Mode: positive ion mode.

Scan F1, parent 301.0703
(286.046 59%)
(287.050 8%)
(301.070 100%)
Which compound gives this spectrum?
Ion formula C16H13O6+; adduct and structure open. Likely class: Flavonoids. Estimated probability 1.00. Elutes at 9.8 min.
Annotated peaks: 286.046 C15H10O6+• | 301.070 C16H13O6+ (precursor)

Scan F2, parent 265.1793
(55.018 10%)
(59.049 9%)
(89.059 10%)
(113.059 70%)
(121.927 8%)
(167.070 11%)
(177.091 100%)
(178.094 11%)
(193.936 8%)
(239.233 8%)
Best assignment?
Ion formula C16H25O3+; adduct and structure open. Estimated probability 0.94. Elutes at 9.6 min.
Annotated peaks: 55.018 C3H3O+ | 59.049 C3H7O+ | 113.059 C6H9O2+ | 167.070 C9H11O3+ | 177.091 C11H13O2+

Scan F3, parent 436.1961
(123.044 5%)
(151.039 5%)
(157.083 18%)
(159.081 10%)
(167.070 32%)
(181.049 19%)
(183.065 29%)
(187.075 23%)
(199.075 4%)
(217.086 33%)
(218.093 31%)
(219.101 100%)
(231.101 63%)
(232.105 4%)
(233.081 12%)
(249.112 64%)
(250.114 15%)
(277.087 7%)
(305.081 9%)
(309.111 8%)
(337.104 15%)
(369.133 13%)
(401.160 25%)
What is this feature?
Ion C22H30NO8+, likely [M+NH4]+ of C22H26O8; structure open. Estimated probability 0.99. Elutes at 9.5 min.
Annotated peaks: 123.044 C7H7O2+ | 151.039 C8H7O3+ | 159.081 C11H11O+ | 167.070 C9H11O3+ | 181.049 C9H9O4+ | 183.065 C9H11O4+ | 187.075 C12H11O2+ | 199.075 C13H11O2+ | 217.086 C13H13O3+ | 218.093 C13H14O3+• | 219.101 C13H15O3+ | 231.101 C14H15O3+ | 233.081 C13H13O4+ | 249.112 C14H17O4+ | 305.081 C19H13O4+ | 309.111 C19H17O4+ | 369.133 C21H21O6+ | 401.160 C22H25O7+

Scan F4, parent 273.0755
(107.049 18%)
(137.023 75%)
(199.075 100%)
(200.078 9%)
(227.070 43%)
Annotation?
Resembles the [M+H]+ spectrum of Dihydrorobinetin (O=C1c2ccc(O)cc2OC(c2cc(O)c(O)c(O)c2)C1O, m/z 305.0656); the precursor differs by -O2. Ion C15H13O5+, neutral C15H12O5. Reads as two oxygens fewer. The link is tentative. Elutes at 9.6 min.
Annotated peaks: 107.049 C7H7O+ | 137.023 C7H5O3+ | 199.075 C13H11O2+ | 227.070 C14H11O3+

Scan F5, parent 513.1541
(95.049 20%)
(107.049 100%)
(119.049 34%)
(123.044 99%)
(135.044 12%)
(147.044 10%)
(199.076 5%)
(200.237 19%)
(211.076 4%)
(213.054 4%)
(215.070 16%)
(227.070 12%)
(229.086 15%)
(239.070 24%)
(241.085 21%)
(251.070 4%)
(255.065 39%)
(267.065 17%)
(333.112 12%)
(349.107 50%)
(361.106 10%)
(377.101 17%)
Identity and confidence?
Ion C30H25O8+, likely [M+H]+ of C30H24O8; structure open. Estimated probability 0.96. Elutes at 9.8 min.
Annotated peaks: 95.049 C6H7O+ | 107.049 C7H7O+ | 119.049 C8H7O+ | 123.044 C7H7O2+ | 135.044 C8H7O2+ | 147.044 C9H7O2+ | 199.076 C13H11O2+ | 211.076 C14H11O2+ | 213.054 C13H9O3+ | 215.070 C13H11O3+ | 227.070 C14H11O3+ | 229.086 C14H13O3+ | 239.070 C15H11O3+ | 241.085 C15H13O3+ | 251.070 C16H11O3+ | 255.065 C15H11O4+ | 267.065 C16H11O4+ | 333.112 C21H17O4+ | 349.107 C21H17O5+ | 361.106 C22H17O5+ | 377.101 C22H17O6+

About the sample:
Listed for the study as a whole: Aspergillaceae sp., Meruliaceae sp.
Acquired on: Q Exactive Plus
Extract: ethanol swab extract
Material: surface swab of wetted wood coupon (microbial growth)
Method: reverse phase LC-MS/MS, Q Exactive Plus
Dataset: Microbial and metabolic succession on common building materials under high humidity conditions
Tags: metabolomics, built environment, wood
